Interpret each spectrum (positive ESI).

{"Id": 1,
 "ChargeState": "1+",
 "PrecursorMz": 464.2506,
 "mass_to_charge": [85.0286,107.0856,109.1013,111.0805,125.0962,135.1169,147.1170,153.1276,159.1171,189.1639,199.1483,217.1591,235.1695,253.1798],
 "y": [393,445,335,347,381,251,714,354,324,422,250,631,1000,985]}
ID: C21H38NO10+; most likely C21H34O10 as [M+NH4]+. No structure assigned. Observed at 3.0 min.
Peak formulas, by exact mass: m/z 253.1798 C15H25O3+; m/z 235.1695 C15H23O2+; m/z 217.1591 C15H21O+; m/z 199.1483 C15H19+; m/z 189.1639 C14H21+; m/z 159.1171 C12H15+; m/z 153.1276 C10H17O+; m/z 147.1170 C11H15+; m/z 135.1169 C10H15+; m/z 125.0962 C8H13O+; m/z 111.0805 C7H11O+; m/z 109.1013 C8H13+; m/z 107.0856 C8H11+; m/z 85.0286 C4H5O2+

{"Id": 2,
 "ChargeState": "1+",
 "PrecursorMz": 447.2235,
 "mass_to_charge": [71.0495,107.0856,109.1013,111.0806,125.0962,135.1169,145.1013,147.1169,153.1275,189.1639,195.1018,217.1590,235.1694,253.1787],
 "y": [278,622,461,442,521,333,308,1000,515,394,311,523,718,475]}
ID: Composition C21H35O10+; not identified further. Observed at 3.0 min.
Peak formulas, by exact mass: m/z 235.1694 C15H23O2+; m/z 217.1590 C15H21O+; m/z 195.1018 C11H15O3+; m/z 189.1639 C14H21+; m/z 153.1275 C10H17O+; m/z 147.1169 C11H15+; m/z 145.1013 C11H13+; m/z 135.1169 C10H15+; m/z 125.0962 C8H13O+; m/z 111.0806 C7H11O+; m/z 109.1013 C8H13+; m/z 107.0856 C8H11+; m/z 71.0495 C4H7O+

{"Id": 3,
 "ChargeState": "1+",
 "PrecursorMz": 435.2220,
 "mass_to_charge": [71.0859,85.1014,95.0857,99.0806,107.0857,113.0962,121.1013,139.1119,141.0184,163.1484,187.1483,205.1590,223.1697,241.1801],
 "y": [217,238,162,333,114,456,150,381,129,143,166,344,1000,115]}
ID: C20H35O10+; most likely C20H34O10 as [M+H]+. No structure assigned. Likely class: Fatty Acyls. Observed at 3.2 min.
Peak formulas, by exact mass: m/z 241.1801 C14H25O3+; m/z 223.1697 C14H23O2+; m/z 205.1590 C14H21O+; m/z 187.1483 C14H19+; m/z 163.1484 C12H19+; m/z 141.0184 C6H5O4+; m/z 139.1119 C9H15O+; m/z 121.1013 C9H13+; m/z 113.0962 C7H13O+; m/z 107.0857 C8H11+; m/z 99.0806 C6H11O+; m/z 95.0857 C7H11+; m/z 85.1014 C6H13+; m/z 71.0859 C5H11+

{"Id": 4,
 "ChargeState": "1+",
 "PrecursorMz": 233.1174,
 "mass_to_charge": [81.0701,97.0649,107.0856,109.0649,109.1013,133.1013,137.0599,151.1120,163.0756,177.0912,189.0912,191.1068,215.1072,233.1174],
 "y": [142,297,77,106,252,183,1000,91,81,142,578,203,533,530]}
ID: Composition C14H17O3+; not identified further. Observed at 2.7 min.
Peak formulas, by exact mass: m/z 233.1174 C14H17O3+ precursor; m/z 215.1072 C14H15O2+ loss of H2O; m/z 191.1068 C12H15O2+ loss of C2H2O; m/z 189.0912 C12H13O2+ loss of C2H4O; m/z 177.0912 C11H13O2+ loss of C3H4O; m/z 163.0756 C10H11O2+ loss of C4H6O; m/z 151.1120 C10H15O+ loss of C4H2O2; m/z 137.0599 C8H9O2+ loss of C6H8O; m/z 133.1013 C10H13+; m/z 109.1013 C8H13+; m/z 109.0649 C7H9O+; m/z 107.0856 C8H11+; m/z 97.0649 C6H9O+; m/z 81.0701 C6H9+

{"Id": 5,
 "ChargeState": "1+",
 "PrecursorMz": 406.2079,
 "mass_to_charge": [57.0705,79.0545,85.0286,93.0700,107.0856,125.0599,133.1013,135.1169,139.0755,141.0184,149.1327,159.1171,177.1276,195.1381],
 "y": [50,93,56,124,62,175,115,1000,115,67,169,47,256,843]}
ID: Level 3: related to the [M+NH4]+ ion of 2-[2-[(Z)-pent-2-enyl]-3-[3,4,5-trihydroxy-6-(hydroxymethyl)oxan-2-yl]oxycyclopentyl]acetic acid, CCC=CCC1C(CC(=O)O)CCC1OC1OC(CO)C(O)C(O)C1O, with +O -H2 (+13.9793 Da). (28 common, 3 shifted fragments) Likely C18H28O9, observed as [M+NH4]+. Suggests CH2 oxidized to a carbonyl. The scaffold is a hypothesis. Observed at 2.8 min.
Peak formulas, by exact mass: m/z 195.1381 C12H19O2+; m/z 177.1276 C12H17O+; m/z 159.1171 C12H15+; m/z 149.1327 C11H17+; m/z 141.0184 C6H5O4+; m/z 139.0755 C8H11O2+; m/z 135.1169 C10H15+; m/z 133.1013 C10H13+; m/z 125.0599 C7H9O2+; m/z 107.0856 C8H11+; m/z 93.0700 C7H9+; m/z 85.0286 C4H5O2+; m/z 79.0545 C6H7+; m/z 57.0705 C4H9+

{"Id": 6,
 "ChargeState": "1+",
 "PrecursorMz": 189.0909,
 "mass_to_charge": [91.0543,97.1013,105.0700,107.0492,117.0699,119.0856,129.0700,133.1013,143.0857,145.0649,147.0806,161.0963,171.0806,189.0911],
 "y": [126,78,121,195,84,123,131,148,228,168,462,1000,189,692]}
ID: Composition C12H13O2+; not identified further. Observed at 3.2 min.
Peak formulas, by exact mass: m/z 189.0911 C12H13O2+ precursor; m/z 171.0806 C12H11O+ loss of H2O; m/z 161.0963 C11H13O+ loss of CO; m/z 147.0806 C10H11O+ loss of C2H2O; m/z 145.0649 C10H9O+ loss of C2H4O; m/z 143.0857 C11H11+ loss of CH2O2; m/z 133.1013 C10H13+ loss of C2O2; m/z 129.0700 C10H9+ loss of C2H4O2; m/z 119.0856 C9H11+ loss of C3H2O2; m/z 117.0699 C9H9+ loss of C3H4O2; m/z 107.0492 C7H7O+ loss of C5H6O; m/z 105.0700 C8H9+ loss of C4H4O2; m/z 91.0543 C7H7+ loss of C5H6O2

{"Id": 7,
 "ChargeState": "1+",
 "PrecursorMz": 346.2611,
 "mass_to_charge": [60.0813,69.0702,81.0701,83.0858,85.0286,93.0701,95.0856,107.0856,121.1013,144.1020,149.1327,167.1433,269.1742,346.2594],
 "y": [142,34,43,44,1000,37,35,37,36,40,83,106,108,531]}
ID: C18H36NO5+; most likely C18H35NO5 as [M+H]+. No structure assigned. Likely class: Fatty Acyls. Observed at 2.9 min.
Peak formulas, by exact mass: m/z 346.2594 C18H36NO5+ precursor; m/z 269.1742 C15H25O4+ loss of C3H11NO; m/z 167.1433 C11H19O+; m/z 149.1327 C11H17+; m/z 85.0286 C4H5O2+; m/z 83.0858 C6H11+; m/z 81.0701 C6H9+; m/z 60.0813 C3H10N+

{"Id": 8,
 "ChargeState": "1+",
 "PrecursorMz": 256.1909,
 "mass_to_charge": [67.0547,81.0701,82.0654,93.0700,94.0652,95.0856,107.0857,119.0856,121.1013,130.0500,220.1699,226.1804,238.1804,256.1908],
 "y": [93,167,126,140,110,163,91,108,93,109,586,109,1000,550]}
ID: Composition C14H26NO3+; not identified further. Observed at 2.7 min.
Peak formulas, by exact mass: m/z 256.1908 C14H26NO3+ precursor; m/z 238.1804 C14H24NO2+ loss of H2O; m/z 226.1804 C13H24NO2+ loss of CH2O; m/z 220.1699 C14H22NO+ loss of 2 H2O; m/z 130.0500 C5H8NO3+; m/z 121.1013 C9H13+; m/z 119.0856 C9H11+; m/z 107.0857 C8H11+; m/z 95.0856 C7H11+; m/z 94.0652 C6H8N+; m/z 93.0700 C7H9+; m/z 82.0654 C5H8N+; m/z 81.0701 C6H9+; m/z 67.0547 C5H7+

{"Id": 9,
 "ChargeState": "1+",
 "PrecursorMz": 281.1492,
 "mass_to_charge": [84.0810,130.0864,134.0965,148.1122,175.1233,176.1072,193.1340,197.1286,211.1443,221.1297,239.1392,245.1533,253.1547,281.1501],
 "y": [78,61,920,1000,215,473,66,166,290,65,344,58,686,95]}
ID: C14H21N2O4+; most likely C14H20N2O4 as [M+H]+. No structure assigned. Observed at 2.8 min.
Peak formulas, by exact mass: m/z 281.1501 C14H21N2O4+ precursor; m/z 253.1547 C13H21N2O3+ loss of CO; m/z 239.1392 C12H19N2O3+ loss of C2H2O; m/z 221.1297 C12H17N2O2+ loss of C2H4O2; m/z 211.1443 C11H19N2O2+ loss of C3H2O2; m/z 197.1286 C10H17N2O2+ loss of C4H4O2; m/z 193.1340 C11H17N2O+ loss of C3H4O3; m/z 176.1072 C11H14NO+; m/z 175.1233 C11H15N2+; m/z 148.1122 C10H14N+; m/z 134.0965 C9H12N+; m/z 130.0864 C6H12NO2+; m/z 84.0810 C5H10N+
Chance of each structure for C14H20N2O4 [M+H]+: CC(=O)NC(CCCCn1c(C)ccc1C=O)C(=O)O (in silico) 17%; other 83%

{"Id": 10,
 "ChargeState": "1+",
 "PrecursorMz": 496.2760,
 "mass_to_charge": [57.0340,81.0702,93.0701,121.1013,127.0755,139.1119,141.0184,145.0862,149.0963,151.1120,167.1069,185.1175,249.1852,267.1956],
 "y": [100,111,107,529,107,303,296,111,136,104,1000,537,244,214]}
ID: C22H42NO11+; most likely C22H38O11 as [M+NH4]+. No structure assigned. Observed at 3.1 min.
Peak formulas, by exact mass: m/z 267.1956 C16H27O3+; m/z 249.1852 C16H25O2+; m/z 185.1175 C10H17O3+; m/z 167.1069 C10H15O2+; m/z 151.1120 C10H15O+; m/z 149.0963 C10H13O+; m/z 145.0862 C7H13O3+; m/z 141.0184 C6H5O4+; m/z 139.1119 C9H15O+; m/z 127.0755 C7H11O2+; m/z 121.1013 C9H13+; m/z 93.0701 C7H9+; m/z 81.0702 C6H9+; m/z 57.0340 C3H5O+

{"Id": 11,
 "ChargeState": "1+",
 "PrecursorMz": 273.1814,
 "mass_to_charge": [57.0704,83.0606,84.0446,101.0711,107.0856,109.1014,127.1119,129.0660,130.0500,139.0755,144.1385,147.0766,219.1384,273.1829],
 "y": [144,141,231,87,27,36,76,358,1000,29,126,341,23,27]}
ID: C13H24N2O4, [M+H]+, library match (level 2). SMILES CCCCCCCC(=O)NC(CCC(N)=O)C(=O)O. Observed at 3.1 min.
Peak formulas, by exact mass: m/z 273.1829 C13H25N2O4+ precursor; m/z 147.0766 C5H11N2O3+ from *NC(CCC(N)=O)C(=O)O; m/z 144.1385 C8H18NO+ from *NC(=O)CCCCCCC; m/z 130.0500 C5H8NO3+ from *C(CCC(N)=O)C(=O)O; m/z 129.0660 C5H9N2O2+; m/z 127.1119 C8H15O+ from *C(=O)CCCCCCC; m/z 109.1014 C8H13+; m/z 101.0711 C4H9N2O+; m/z 84.0446 C4H6NO+; m/z 83.0606 C4H7N2+; m/z 57.0704 C4H9+ from *CCCC

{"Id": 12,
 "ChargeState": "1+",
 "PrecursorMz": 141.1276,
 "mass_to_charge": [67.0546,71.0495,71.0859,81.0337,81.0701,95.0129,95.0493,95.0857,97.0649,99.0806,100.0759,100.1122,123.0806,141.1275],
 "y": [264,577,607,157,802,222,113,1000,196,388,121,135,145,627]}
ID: Composition C9H17O+; not identified further. Observed at 2.8 min.
Peak formulas, by exact mass: m/z 141.1275 C9H17O+ precursor; m/z 99.0806 C6H11O+ loss of C3H6; m/z 97.0649 C6H9O+ loss of C3H8; m/z 95.0857 C7H11+ loss of C2H6O; m/z 81.0701 C6H9+ loss of C3H8O; m/z 71.0859 C5H11+ loss of C4H6O; m/z 71.0495 C4H7O+ loss of C5H10; m/z 67.0546 C5H7+ loss of C4H10O

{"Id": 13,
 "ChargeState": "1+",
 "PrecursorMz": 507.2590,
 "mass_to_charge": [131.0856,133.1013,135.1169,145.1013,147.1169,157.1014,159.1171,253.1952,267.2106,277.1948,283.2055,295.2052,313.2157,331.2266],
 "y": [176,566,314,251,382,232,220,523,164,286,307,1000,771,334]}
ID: Composition C27H39O9+; not identified further. Likely class: Steroids and steroid derivatives. Observed at 3.0 min.
Peak formulas, by exact mass: m/z 331.2266 C21H31O3+; m/z 313.2157 C21H29O2+; m/z 295.2052 C21H27O+; m/z 283.2055 C20H27O+; m/z 277.1948 C21H25+; m/z 267.2106 C20H27+; m/z 253.1952 C19H25+; m/z 159.1171 C12H15+; m/z 157.1014 C12H13+; m/z 147.1169 C11H15+; m/z 145.1013 C11H13+; m/z 135.1169 C10H15+; m/z 133.1013 C10H13+; m/z 131.0856 C10H11+

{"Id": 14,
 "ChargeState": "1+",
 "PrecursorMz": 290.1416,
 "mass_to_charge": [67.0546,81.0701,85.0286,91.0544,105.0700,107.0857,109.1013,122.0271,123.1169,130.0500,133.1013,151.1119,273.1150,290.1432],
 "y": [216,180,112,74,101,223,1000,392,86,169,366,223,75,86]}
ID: C13H24NO4S+; most likely C13H23NO4S as [M+H]+. No structure assigned. Likely class: Carboxylic acids and derivatives. Observed at 3.0 min.
Peak formulas, by exact mass: m/z 290.1432 C13H24NO4S+ precursor; m/z 273.1150 C13H21O4S+ loss of NH3; m/z 151.1119 C10H15O+; m/z 133.1013 C10H13+; m/z 130.0500 C5H8NO3+; m/z 123.1169 C9H15+; m/z 122.0271 C3H8NO2S+; m/z 109.1013 C8H13+; m/z 107.0857 C8H11+; m/z 105.0700 C8H9+; m/z 91.0544 C7H7+; m/z 85.0286 C4H5O2+; m/z 81.0701 C6H9+; m/z 67.0546 C5H7+

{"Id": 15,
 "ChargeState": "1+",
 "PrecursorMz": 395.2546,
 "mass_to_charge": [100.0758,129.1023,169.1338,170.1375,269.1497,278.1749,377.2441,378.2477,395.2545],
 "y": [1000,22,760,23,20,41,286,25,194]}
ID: Tentative composition C21H35N2O5+. Observed at 2.8 min.
Peak formulas, by exact mass: m/z 395.2545 C21H35N2O5+ precursor; m/z 377.2441 C21H33N2O4+ loss of H2O; m/z 278.1749 C16H24NO3+; m/z 169.1338 C9H17N2O+; m/z 100.0758 C5H10NO+

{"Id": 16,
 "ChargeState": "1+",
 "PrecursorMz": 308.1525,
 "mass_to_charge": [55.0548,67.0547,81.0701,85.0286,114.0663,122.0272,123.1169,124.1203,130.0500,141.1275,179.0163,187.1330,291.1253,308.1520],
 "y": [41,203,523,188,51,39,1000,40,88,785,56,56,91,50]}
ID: Composition C13H26NO5S+; not identified further. Observed at 2.8 min.
Peak formulas, by exact mass: m/z 308.1520 C13H26NO5S+ precursor; m/z 291.1253 C13H23O5S+ loss of NH3; m/z 187.1330 C10H19O3+; m/z 141.1275 C9H17O+; m/z 130.0500 C5H8NO3+; m/z 123.1169 C9H15+; m/z 85.0286 C4H5O2+; m/z 81.0701 C6H9+; m/z 67.0547 C5H7+; m/z 55.0548 C4H7+

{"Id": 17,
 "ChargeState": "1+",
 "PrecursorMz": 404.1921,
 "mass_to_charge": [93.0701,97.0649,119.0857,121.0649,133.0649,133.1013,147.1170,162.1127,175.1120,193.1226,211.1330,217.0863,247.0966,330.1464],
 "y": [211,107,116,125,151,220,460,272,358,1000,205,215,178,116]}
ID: Composition C18H30NO9+; not identified further. Observed at 2.9 min.
Peak formulas, by exact mass: m/z 217.0863 C13H13O3+; m/z 211.1330 C12H19O3+; m/z 193.1226 C12H17O2+; m/z 175.1120 C12H15O+; m/z 162.1127 C7H16NO3+; m/z 147.1170 C11H15+; m/z 133.1013 C10H13+; m/z 133.0649 C9H9O+; m/z 121.0649 C8H9O+; m/z 119.0857 C9H11+; m/z 97.0649 C6H9O+; m/z 93.0701 C7H9+

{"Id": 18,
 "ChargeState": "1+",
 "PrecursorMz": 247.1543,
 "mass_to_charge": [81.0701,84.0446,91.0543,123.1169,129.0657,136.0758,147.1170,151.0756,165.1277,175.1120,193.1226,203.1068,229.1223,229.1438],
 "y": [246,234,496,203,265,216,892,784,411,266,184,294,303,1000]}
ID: C12H23O5+; most likely C12H22O5 as [M+H]+. No structure assigned. Observed at 2.8 min.
Peak formulas, by exact mass: m/z 229.1438 C12H21O4+ loss of H2O; m/z 193.1226 C12H17O2+ loss of 3 H2O; m/z 175.1120 C12H15O+ loss of H8O4; m/z 165.1277 C11H17O+ loss of CH6O4; m/z 151.0756 C9H11O2+ loss of C3H12O3; m/z 147.1170 C11H15+; m/z 123.1169 C9H15+; m/z 91.0543 C7H7+; m/z 81.0701 C6H9+
Chance of each structure for C12H22O5 [M+H]+: 3-hydroxydodecanedioic acid, O=C(O)CCCCCCCCC(O)CC(=O)O 30%; 6-hydroxydodecanedioic acid, O=C(O)CCCCCC(O)CCCCC(=O)O 8%; 5-hydroxydodecanedioic acid, O=C(O)CCCCCCC(O)CCCC(=O)O 5%; other 57%

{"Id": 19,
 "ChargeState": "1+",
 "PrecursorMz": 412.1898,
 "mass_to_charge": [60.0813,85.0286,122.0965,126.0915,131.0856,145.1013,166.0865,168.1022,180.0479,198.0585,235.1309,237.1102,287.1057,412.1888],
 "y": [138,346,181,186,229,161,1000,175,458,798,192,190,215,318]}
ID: Composition C19H30N3O5S+; not identified further. Observed at 2.8 min.
Peak formulas, by exact mass: m/z 412.1888 C19H30N3O5S+ precursor; m/z 287.1057 C12H19N2O4S+; m/z 237.1102 C11H15N3O3+•; m/z 235.1309 C12H17N3O2+•; m/z 198.0585 C9H12NO2S+; m/z 180.0479 C9H10NOS+; m/z 168.1022 C9H14NO2+; m/z 166.0865 C9H12NO2+; m/z 145.1013 C11H13+; m/z 131.0856 C10H11+; m/z 126.0915 C7H12NO+; m/z 122.0965 C8H12N+; m/z 85.0286 C4H5O2+; m/z 60.0813 C3H10N+

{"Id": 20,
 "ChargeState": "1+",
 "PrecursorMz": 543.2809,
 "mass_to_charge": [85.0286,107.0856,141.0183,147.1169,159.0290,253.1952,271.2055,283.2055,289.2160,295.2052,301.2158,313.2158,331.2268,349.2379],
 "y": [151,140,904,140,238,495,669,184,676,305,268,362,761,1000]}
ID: C27H43O11+; most likely C27H42O11 as [M+H]+. No structure assigned. Likely class: Steroids and steroid derivatives. Observed at 3.0 min.
Peak formulas, by exact mass: m/z 349.2379 C21H33O4+; m/z 331.2268 C21H31O3+; m/z 313.2158 C21H29O2+; m/z 301.2158 C20H29O2+; m/z 295.2052 C21H27O+; m/z 289.2160 C19H29O2+; m/z 283.2055 C20H27O+; m/z 271.2055 C19H27O+; m/z 253.1952 C19H25+; m/z 159.0290 C6H7O5+; m/z 147.1169 C11H15+; m/z 141.0183 C6H5O4+; m/z 107.0856 C8H11+; m/z 85.0286 C4H5O2+
Chance of each structure for C27H42O11 [M+H]+: CC12CCC(OC3OC(C(=O)O)C(O)C(O)C3O)CC1CCC1C2C(=O)CC2(C)C1CCC2(O)C(O)CO 16%; Cortolone-3-glucuronide, CC12CC(OC3OC(C(=O)O)C(O)C(O)C3O)CCC1CCC1C2C(=O)CC2(C)C1CCC2(O)C(O)CO 7%; CC12CCC(O)CC1CCC1C2C(O)CC2(C)C1CCC2(O)C(=O)COC1OC(C(=O)O)C(O)C(O)C1O 4%; other 73%

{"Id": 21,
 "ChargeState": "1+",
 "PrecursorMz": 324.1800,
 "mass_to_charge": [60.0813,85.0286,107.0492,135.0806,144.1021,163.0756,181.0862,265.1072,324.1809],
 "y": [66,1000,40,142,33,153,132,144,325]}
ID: Composition C17H26NO5+; not identified further. Likely class: Fatty Acyls. Observed at 3.1 min.
Peak formulas, by exact mass: m/z 324.1809 C17H26NO5+ precursor; m/z 265.1072 C14H17O5+ loss of C3H9N; m/z 181.0862 C10H13O3+; m/z 163.0756 C10H11O2+; m/z 135.0806 C9H11O+; m/z 85.0286 C4H5O2+; m/z 60.0813 C3H10N+

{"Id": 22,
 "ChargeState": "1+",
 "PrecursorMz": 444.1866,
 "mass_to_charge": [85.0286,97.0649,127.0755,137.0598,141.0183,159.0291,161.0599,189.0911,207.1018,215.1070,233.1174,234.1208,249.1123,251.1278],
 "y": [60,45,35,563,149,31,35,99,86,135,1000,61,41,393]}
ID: C20H30NO10+; most likely C20H26O10 as [M+NH4]+. No structure assigned. Likely class: Organooxygen compounds. Observed at 2.7 min.
Peak formulas, by exact mass: m/z 251.1278 C14H19O4+; m/z 249.1123 C14H17O4+; m/z 233.1174 C14H17O3+; m/z 215.1070 C14H15O2+; m/z 207.1018 C12H15O3+; m/z 189.0911 C12H13O2+; m/z 141.0183 C6H5O4+; m/z 137.0598 C8H9O2+; m/z 97.0649 C6H9O+; m/z 85.0286 C4H5O2+
Chance of each structure for C20H26O10 [M+NH4]+: delta-CEHC glucuronide, Cc1cc(OC2OC(C(=O)O)C(O)C(O)C2O)cc2c1OC(C)(CCC(=O)O)CC2 14%; other 86%

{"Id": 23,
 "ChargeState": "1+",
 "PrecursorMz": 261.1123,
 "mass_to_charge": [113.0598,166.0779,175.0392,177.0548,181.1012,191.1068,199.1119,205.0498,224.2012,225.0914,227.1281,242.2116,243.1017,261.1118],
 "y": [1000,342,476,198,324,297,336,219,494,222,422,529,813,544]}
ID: Composition C15H17O4+; not identified further. Observed at 3.0 min.
Peak formulas, by exact mass: m/z 261.1118 C15H17O4+ precursor; m/z 243.1017 C15H15O3+ loss of H2O; m/z 225.0914 C15H13O2+ loss of 2 H2O; m/z 205.0498 C11H9O4+ loss of C4H8; m/z 199.1119 C14H15O+ loss of CH2O3; m/z 191.1068 C12H15O2+ loss of C3H2O2; m/z 181.1012 C14H13+ loss of CH4O4; m/z 177.0548 C10H9O3+ loss of C5H8O; m/z 175.0392 C10H7O3+ loss of C5H10O; m/z 166.0779 C13H10+•; m/z 113.0598 C6H9O2+

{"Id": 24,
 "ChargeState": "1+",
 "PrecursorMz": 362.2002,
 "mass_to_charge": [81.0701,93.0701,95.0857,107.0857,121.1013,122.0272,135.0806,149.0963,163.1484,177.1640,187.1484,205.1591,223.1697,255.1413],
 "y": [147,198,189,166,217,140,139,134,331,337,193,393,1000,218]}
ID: C17H32NO5S+; most likely C17H31NO5S as [M+H]+. No structure assigned. Observed at 2.9 min.
Peak formulas, by exact mass: m/z 255.1413 C14H23O2S+; m/z 223.1697 C14H23O2+; m/z 205.1591 C14H21O+; m/z 187.1484 C14H19+; m/z 177.1640 C13H21+; m/z 163.1484 C12H19+; m/z 149.0963 C10H13O+; m/z 135.0806 C9H11O+; m/z 122.0272 C3H8NO2S+; m/z 121.1013 C9H13+; m/z 107.0857 C8H11+; m/z 95.0857 C7H11+; m/z 93.0701 C7H9+; m/z 81.0701 C6H9+

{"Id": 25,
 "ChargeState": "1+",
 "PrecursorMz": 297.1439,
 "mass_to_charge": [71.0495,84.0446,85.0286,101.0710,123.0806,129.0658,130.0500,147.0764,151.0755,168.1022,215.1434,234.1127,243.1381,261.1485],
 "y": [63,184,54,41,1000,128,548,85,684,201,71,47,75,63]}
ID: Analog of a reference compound (CC=CC=CC(=O)NC(CCC(N)=O)C(=O)O); mass difference +56.0262, +C3H4O. (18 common, 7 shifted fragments) Ion C14H21N2O5+, neutral C14H20N2O5. The link is tentative. Observed at 2.8 min.
Peak formulas, by exact mass: m/z 168.1022 C9H14NO2+; m/z 151.0755 C9H11O2+; m/z 147.0764 C5H11N2O3+; m/z 130.0500 C5H8NO3+; m/z 129.0658 C5H9N2O2+; m/z 123.0806 C8H11O+; m/z 101.0710 C4H9N2O+; m/z 85.0286 C4H5O2+; m/z 84.0446 C4H6NO+; m/z 71.0495 C4H7O+

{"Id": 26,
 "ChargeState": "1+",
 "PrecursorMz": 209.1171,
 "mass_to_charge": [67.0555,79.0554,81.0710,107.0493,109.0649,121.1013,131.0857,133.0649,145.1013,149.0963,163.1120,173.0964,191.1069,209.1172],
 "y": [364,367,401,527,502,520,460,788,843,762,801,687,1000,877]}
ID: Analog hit: 12-hydroxyjasmonic acid | O=C(O)CC1CCC(=O)C1CC=CCCO | [M+H]+ | delta -18.0106 | -H2O. 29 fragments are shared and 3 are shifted. Ion formula C12H17O3+. Treat the relationship as a lead only. Observed at 2.9 min.
Peak formulas, by exact mass: m/z 209.1172 C12H17O3+ precursor; m/z 191.1069 C12H15O2+ loss of H2O; m/z 173.0964 C12H13O+ loss of 2 H2O; m/z 163.1120 C11H15O+ loss of CH2O2; m/z 149.0963 C10H13O+ loss of C2H4O2; m/z 145.1013 C11H13+ loss of CH2O2 + H2O; m/z 131.0857 C10H11+ loss of C2H6O3; m/z 121.1013 C9H13+ loss of C3H4O3; m/z 109.0649 C7H9O+; m/z 107.0493 C7H7O+

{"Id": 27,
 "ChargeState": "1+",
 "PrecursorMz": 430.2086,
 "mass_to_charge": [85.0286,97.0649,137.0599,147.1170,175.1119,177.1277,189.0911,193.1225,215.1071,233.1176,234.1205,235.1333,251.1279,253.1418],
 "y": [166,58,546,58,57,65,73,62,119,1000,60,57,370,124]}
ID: C20H32NO9+; most likely C20H28O9 as [M+NH4]+. No structure assigned. Observed at 2.7 min.
Peak formulas, by exact mass: m/z 251.1279 C14H19O4+; m/z 235.1333 C14H19O3+; m/z 233.1176 C14H17O3+; m/z 215.1071 C14H15O2+; m/z 193.1225 C12H17O2+; m/z 189.0911 C12H13O2+; m/z 177.1277 C12H17O+; m/z 175.1119 C12H15O+; m/z 147.1170 C11H15+; m/z 137.0599 C8H9O2+; m/z 97.0649 C6H9O+; m/z 85.0286 C4H5O2+

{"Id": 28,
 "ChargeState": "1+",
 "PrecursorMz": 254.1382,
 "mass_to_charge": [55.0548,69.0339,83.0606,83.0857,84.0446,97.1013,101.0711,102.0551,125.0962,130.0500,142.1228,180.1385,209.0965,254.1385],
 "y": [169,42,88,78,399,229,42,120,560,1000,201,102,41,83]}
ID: Composition C13H20NO4+; not identified further. Likely class: Carboxylic acids and derivatives. Observed at 2.7 min.
Peak formulas, by exact mass: m/z 254.1385 C13H20NO4+ precursor; m/z 180.1385 C11H18NO+ loss of C2H2O3; m/z 142.1228 C8H16NO+; m/z 130.0500 C5H8NO3+; m/z 125.0962 C8H13O+; m/z 102.0551 C4H8NO2+; m/z 97.1013 C7H13+; m/z 84.0446 C4H6NO+; m/z 83.0857 C6H11+; m/z 69.0339 C4H5O+; m/z 55.0548 C4H7+

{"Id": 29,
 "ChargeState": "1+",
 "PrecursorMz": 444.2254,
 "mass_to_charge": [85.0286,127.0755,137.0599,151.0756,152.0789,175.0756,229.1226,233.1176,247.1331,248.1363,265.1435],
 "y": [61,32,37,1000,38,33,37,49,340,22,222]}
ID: C21H34NO9+; most likely C21H30O9 as [M+NH4]+. No structure assigned. Observed at 2.9 min.
Peak formulas, by exact mass: m/z 265.1435 C15H21O4+; m/z 247.1331 C15H19O3+; m/z 233.1176 C14H17O3+; m/z 151.0756 C9H11O2+; m/z 85.0286 C4H5O2+
Chance of each structure for C21H30O9 [M+NH4]+: gamma-CEHC Glc, Cc1c(OC2OC(CO)C(O)C(O)C2O)cc2c(c1C)OC(C)(CCC(=O)O)CC2 37%; other 63%

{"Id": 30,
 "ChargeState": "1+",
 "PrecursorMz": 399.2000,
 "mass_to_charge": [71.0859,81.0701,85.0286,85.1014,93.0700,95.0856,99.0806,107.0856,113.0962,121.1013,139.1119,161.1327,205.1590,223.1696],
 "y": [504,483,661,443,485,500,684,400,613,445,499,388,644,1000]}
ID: Composition C20H31O8+; not identified further. Observed at 3.2 min.
Peak formulas, by exact mass: m/z 223.1696 C14H23O2+; m/z 205.1590 C14H21O+; m/z 161.1327 C12H17+; m/z 139.1119 C9H15O+; m/z 121.1013 C9H13+; m/z 113.0962 C7H13O+; m/z 107.0856 C8H11+; m/z 99.0806 C6H11O+; m/z 95.0856 C7H11+; m/z 93.0700 C7H9+; m/z 85.1014 C6H13+; m/z 85.0286 C4H5O2+; m/z 81.0701 C6H9+; m/z 71.0859 C5H11+

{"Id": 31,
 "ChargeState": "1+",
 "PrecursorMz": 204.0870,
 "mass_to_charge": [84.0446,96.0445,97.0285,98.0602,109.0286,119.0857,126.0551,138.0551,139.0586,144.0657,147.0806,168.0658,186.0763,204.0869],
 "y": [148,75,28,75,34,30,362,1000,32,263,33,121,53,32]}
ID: Composition C8H14NO5+; not identified further. Likely class: Organooxygen compounds. Observed at 3.1 min.
Peak formulas, by exact mass: m/z 204.0869 C8H14NO5+ precursor; m/z 186.0763 C8H12NO4+ loss of H2O; m/z 168.0658 C8H10NO3+ loss of 2 H2O; m/z 144.0657 C6H10NO3+ loss of C2H4O2; m/z 138.0551 C7H8NO2+ loss of CH6O3; m/z 126.0551 C6H8NO2+ loss of C2H6O3; m/z 98.0602 C5H8NO+; m/z 96.0445 C5H6NO+; m/z 84.0446 C4H6NO+

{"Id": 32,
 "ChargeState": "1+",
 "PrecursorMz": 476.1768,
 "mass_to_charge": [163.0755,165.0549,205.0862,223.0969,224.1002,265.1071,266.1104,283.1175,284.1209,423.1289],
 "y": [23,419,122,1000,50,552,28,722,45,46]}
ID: C20H30NO12+; most likely C20H26O12 as [M+NH4]+. No structure assigned. Observed at 2.7 min.
Peak formulas, by exact mass: m/z 423.1289 C20H23O10+ loss of 2 H2O + NH3; m/z 283.1175 C14H19O6+; m/z 265.1071 C14H17O5+; m/z 223.0969 C12H15O4+; m/z 205.0862 C12H13O3+; m/z 165.0549 C9H9O3+

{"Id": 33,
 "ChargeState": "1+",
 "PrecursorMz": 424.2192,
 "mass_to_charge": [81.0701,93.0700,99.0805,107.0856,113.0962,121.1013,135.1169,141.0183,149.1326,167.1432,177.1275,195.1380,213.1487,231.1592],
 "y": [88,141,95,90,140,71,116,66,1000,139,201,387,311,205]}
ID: C18H34NO10+; most likely C18H30O10 as [M+NH4]+. No structure assigned. Observed at 2.8 min.
Peak formulas, by exact mass: m/z 231.1592 C12H23O4+; m/z 213.1487 C12H21O3+; m/z 195.1380 C12H19O2+; m/z 177.1275 C12H17O+; m/z 167.1432 C11H19O+; m/z 149.1326 C11H17+; m/z 141.0183 C6H5O4+; m/z 135.1169 C10H15+; m/z 121.1013 C9H13+; m/z 113.0962 C7H13O+; m/z 107.0856 C8H11+; m/z 99.0805 C6H11O+; m/z 93.0700 C7H9+; m/z 81.0701 C6H9+

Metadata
Organism or sample type: Homo sapiens
Mass spectrometer: Q Exactive
This injection: extract: methanol; method: C18 positive ESI, Q Exactive; material: urine; clinical group: healthy
Title: Amerindians UrbanizationGradient
Repository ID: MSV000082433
